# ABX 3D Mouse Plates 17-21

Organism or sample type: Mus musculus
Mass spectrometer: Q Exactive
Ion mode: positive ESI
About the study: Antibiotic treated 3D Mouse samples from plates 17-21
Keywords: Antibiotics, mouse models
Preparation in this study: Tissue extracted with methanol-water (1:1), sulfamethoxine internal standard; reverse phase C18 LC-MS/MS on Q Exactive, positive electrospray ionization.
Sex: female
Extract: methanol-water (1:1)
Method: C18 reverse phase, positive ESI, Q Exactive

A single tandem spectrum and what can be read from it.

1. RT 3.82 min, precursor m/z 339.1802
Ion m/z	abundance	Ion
151.0754	100	C9H11O2+
95.0492	13	C6H7O+
123.0439	12	C7H7O2+
79.0545	8	C6H7+
247.1332	8	C15H19O3+ (loss of C3H8O3)
93.0698	7	C7H9+
67.0543	6	C5H7+
100.8867	6
-> Ion formula probably C18H27O6+.
